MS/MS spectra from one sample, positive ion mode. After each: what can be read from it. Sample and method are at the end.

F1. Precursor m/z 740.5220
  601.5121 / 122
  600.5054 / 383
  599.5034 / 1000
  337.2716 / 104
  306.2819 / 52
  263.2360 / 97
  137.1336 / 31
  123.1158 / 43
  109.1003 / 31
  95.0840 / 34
[M+H]+ of PE 36:4, C41H74NO8P (rule-based lipid annotation). Eluted at 7.8 min.
Peak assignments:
- 123.1158: C9H15+
- 263.2360: C18H31O+
- 337.2716: C21H37O3+
- 599.5034: C39H67O4+

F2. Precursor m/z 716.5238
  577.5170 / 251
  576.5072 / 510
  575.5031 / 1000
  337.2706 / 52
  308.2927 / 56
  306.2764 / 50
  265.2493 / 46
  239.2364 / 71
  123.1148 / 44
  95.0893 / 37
phosphatidylethanolamine; PE 34:2; C39H74NO8P; [M+H]+. Eluted at 9.7 min.
Peak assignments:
- 239.2364: C16H31O+
- 306.2764: C20H36NO+
- 308.2927: C20H38NO+
- 337.2706: C21H37O3+
- 575.5031: C37H67O4+
- 576.5072: C33H71NO4P+
- 577.5170: C37H69O4+

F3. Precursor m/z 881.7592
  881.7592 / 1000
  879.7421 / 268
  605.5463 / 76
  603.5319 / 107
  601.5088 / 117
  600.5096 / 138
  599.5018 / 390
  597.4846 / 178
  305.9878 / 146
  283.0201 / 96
Likely formula C57H100O6 ([M+H]+, ion C57H101O6+). Confidence 1.00. Eluted at 10.8 min.
Peak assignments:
- 597.4846: C39H65O4+
- 599.5018: C39H67O4+
- 600.5096: C39H68O4+•
- 603.5319: C39H71O4+
- 605.5463: C39H73O4+
- 881.7592: C57H101O6+ (precursor)

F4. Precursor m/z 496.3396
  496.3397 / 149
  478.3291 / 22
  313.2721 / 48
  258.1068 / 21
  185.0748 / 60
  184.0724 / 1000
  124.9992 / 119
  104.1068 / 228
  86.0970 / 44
Fragments are those of a lysophosphatidylcholine. Mass fits LPC 16:0, C24H50NO7P, as [M+H]+. Eluted at 7.0 min.
Peak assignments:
- 86.0970: C5H12N+
- 104.1068: C5H14NO+
- 124.9992: C2H6O4P+
- 184.0724: C5H15NO4P+
- 313.2721: C19H37O3+
- 496.3397: C24H51NO7P+ (precursor)

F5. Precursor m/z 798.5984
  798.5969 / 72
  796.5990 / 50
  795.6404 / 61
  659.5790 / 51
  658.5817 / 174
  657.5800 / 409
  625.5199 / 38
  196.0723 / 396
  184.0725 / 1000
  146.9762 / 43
Ion formula C45H85NO8P+; adduct and structure open. Class: Glycerophospholipids. Confidence 0.92. Eluted at 10.1 min.
Peak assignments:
- 184.0725: C5H15NO4P+
- 196.0723: C6H15NO4P+
- 657.5800: C43H77O4+
- 798.5969: C45H85NO8P+ (precursor)

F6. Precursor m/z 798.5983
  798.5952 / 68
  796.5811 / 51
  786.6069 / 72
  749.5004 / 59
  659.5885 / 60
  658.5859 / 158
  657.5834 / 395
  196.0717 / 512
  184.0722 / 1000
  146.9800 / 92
Ion formula C45H85NO8P+; adduct and structure open. Class: Glycerophospholipids. Confidence 0.92. Eluted at 9.9 min.
Peak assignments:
- 184.0722: C5H15NO4P+
- 196.0717: C6H15NO4P+
- 657.5834: C43H77O4+
- 798.5952: C45H85NO8P+ (precursor)

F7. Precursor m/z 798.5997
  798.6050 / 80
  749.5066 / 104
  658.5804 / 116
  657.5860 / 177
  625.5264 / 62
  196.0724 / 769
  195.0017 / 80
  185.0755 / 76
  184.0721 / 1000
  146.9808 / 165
Ion formula C45H85NO8P+; adduct and structure open. Confidence 0.92. Eluted at 9.8 min.
Peak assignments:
- 184.0721: C5H15NO4P+
- 196.0724: C6H15NO4P+
- 798.6050: C45H85NO8P+ (precursor)

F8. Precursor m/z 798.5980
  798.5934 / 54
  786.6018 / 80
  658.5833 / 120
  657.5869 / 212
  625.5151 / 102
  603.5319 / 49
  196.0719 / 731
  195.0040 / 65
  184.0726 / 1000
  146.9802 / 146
Ion formula C45H85NO8P+; adduct and structure open. Confidence 0.92. Eluted at 9.8 min.
Peak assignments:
- 184.0726: C5H15NO4P+
- 195.0040: C5H8O6P+
- 196.0719: C6H15NO4P+
- 603.5319: C39H71O4+
- 625.5151: C34H74O7P+
- 658.5833: C39H81NO4P+
- 798.5934: C45H85NO8P+ (precursor)

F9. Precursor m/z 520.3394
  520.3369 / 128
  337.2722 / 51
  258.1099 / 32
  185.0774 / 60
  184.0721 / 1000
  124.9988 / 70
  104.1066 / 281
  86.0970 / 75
Level 3: LPC 18:2 | C26H50NO7P | [M+H]+. Eluted at 6.8 min.
Peak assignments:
- 86.0970: C5H12N+
- 104.1066: C5H14NO+
- 124.9988: C2H6O4P+
- 184.0721: C5H15NO4P+
- 337.2722: C21H37O3+
- 520.3369: C26H51NO7P+ (precursor)

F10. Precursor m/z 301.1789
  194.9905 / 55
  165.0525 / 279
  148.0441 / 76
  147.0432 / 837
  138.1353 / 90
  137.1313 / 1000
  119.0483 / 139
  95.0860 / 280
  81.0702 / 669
Likely formula C19H24O3 ([M+H]+, ion C19H25O3+). Confidence 0.98. Eluted at 7.5 min.
Possible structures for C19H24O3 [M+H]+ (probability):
- CC1(C)C2CCC1(C)C(OC(=O)C=Cc1ccc(O)cc1)C2 (0.35)
- CC12CCC(C(OC(=O)C=Cc3ccc(O)cc3)C1)C2(C)C (0.17)
- CC12CCC(C1)C(C)(C)C2OC(=O)C=Cc1ccc(O)cc1 (0.06)
- something else (0.42)
Peak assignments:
- 81.0702: C6H9+
- 95.0860: C7H11+
- 119.0483: C8H7O+
- 137.1313: C10H17+
- 147.0432: C9H7O2+

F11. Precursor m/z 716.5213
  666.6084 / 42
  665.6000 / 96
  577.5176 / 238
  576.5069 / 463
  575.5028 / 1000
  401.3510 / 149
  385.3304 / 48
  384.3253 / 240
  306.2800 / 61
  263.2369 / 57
Level 3: PE 34:2 | C39H74NO8P | [M+H]+. Sum composition; the individual chains are not resolved. Eluted at 9.6 min.
Peak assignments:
- 263.2369: C18H31O+
- 306.2800: C20H36NO+
- 384.3253: C26H42NO+
- 575.5028: C37H67O4+
- 577.5176: C37H69O4+

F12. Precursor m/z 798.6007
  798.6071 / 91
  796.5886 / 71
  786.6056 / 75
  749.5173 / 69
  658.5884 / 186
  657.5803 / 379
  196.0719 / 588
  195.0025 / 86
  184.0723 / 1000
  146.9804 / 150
Ion formula C45H85NO8P+; adduct and structure open. Class: Glycerophospholipids. Confidence 0.92. Eluted at 9.9 min.
Peak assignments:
- 184.0723: C5H15NO4P+
- 196.0719: C6H15NO4P+
- 657.5803: C43H77O4+
- 658.5884: C39H81NO4P+
- 798.6071: C45H85NO8P+ (precursor)

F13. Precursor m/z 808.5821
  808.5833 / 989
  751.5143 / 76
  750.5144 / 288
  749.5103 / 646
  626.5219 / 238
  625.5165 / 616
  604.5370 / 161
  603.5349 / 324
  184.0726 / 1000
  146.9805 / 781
Formula C44H84NO8P ([M+Na]+), rings plus double bonds: 4. No structure assigned. Eluted at 10.0 min.
Peak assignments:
- 146.9805: C2H5NaO4P+
- 749.5103: C41H75NaO8P+ (loss of C3H9N)
- 808.5833: C44H84NNaO8P+ (precursor)

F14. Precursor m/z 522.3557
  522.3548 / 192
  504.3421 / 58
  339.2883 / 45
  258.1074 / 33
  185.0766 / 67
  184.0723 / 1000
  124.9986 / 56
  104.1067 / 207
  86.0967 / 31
Fragments are those of a lysophosphatidylcholine. Mass fits LPC 18:1, C26H52NO7P, as [M+H]+. Double-bond position and branching are not determined. Eluted at 7.2 min.
Peak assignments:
- 104.1067: C5H14NO+
- 124.9986: C2H6O4P+
- 184.0723: C5H15NO4P+
- 339.2883: C21H39O3+
- 504.3421: C26H51NO6P+ (loss of H2O)
- 522.3548: C26H53NO7P+ (precursor)

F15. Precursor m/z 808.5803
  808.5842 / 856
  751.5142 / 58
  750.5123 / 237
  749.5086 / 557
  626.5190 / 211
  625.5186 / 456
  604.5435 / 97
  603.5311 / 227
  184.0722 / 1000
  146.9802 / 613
Best formula C44H84NO8P as [M+Na]+; not identified further. Eluted at 10.6 min.
Peak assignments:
- 146.9802: C2H5NaO4P+
- 749.5086: C41H75NaO8P+ (loss of C3H9N)
- 808.5842: C44H84NNaO8P+ (precursor)

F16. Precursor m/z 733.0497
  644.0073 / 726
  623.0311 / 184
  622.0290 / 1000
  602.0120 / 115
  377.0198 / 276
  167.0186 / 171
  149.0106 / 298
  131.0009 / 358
No annotation. Eluted at 2.4 min.

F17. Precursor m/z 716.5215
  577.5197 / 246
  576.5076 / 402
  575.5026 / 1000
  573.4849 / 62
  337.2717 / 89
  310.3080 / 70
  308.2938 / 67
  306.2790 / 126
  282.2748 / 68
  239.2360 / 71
[M+H]+ of PE 34:2, C39H74NO8P (rule-based lipid annotation). Sum composition; the individual chains are not resolved. Eluted at 9.5 min.
Peak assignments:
- 239.2360: C16H31O+
- 306.2790: C20H36NO+
- 308.2938: C20H38NO+
- 310.3080: C20H40NO+
- 337.2717: C21H37O3+
- 573.4849: C37H65O4+
- 575.5026: C37H67O4+
- 577.5197: C37H69O4+

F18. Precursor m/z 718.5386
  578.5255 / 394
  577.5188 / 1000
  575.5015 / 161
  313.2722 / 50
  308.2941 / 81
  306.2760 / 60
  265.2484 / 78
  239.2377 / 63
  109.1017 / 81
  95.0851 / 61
Level 3: PE 34:1 | C39H76NO8P | [M+H]+. Only the total of carbons and double bonds is known. Eluted at 8.4 min.
Peak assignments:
- 95.0851: C7H11+
- 109.1017: C8H13+
- 239.2377: C16H31O+
- 306.2760: C20H36NO+
- 308.2941: C20H38NO+
- 313.2722: C19H37O3+
- 575.5015: C37H67O4+
- 577.5188: C37H69O4+
- 578.5255: C33H73NO4P+

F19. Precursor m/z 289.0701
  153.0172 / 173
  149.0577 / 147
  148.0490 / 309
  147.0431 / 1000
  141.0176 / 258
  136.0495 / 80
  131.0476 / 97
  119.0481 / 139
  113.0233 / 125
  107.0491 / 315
Likely formula C15H12O6 ([M+H]+, ion C15H13O6+). Confidence 0.92. Eluted at 3.7 min.
Peak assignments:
- 107.0491: C7H7O+
- 113.0233: C5H5O3+
- 119.0481: C8H7O+
- 131.0476: C9H7O+
- 141.0176: C6H5O4+
- 147.0431: C9H7O2+
- 153.0172: C7H5O4+

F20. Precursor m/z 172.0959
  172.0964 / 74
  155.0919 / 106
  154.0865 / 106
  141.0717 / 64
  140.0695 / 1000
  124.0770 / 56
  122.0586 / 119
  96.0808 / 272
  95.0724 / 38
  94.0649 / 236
Level 3: related to the [M+H]+ ion of Ginkgotoxin, COCc1c(CO)cnc(C)c1O, with -C (-12.0000 Da). That gives C8H13NO3 ([M+H]+). Treat the relationship as a lead only. Eluted at 0.4 min.
Peak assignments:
- 94.0649: C6H8N+ (loss of C2H6O3)
- 96.0808: C6H10N+ (loss of C2H4O3)
- 122.0586: C7H8NO+ (loss of CH6O2)
- 140.0695: C7H10NO2+ (loss of CH4O)
- 172.0964: C8H14NO3+ (precursor)

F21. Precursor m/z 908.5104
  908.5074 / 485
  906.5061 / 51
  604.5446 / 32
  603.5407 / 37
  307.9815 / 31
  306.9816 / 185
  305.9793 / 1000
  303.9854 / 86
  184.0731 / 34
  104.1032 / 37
Unknown. Eluted at 9.8 min.

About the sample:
Source given for the study: food metagenome
Acquired on: maXis
Study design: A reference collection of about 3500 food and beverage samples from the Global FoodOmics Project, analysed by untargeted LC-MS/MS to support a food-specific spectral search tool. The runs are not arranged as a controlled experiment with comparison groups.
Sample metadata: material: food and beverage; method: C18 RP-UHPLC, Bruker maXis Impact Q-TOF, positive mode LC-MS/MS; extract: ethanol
Project: Global Foodomics dataset 3500
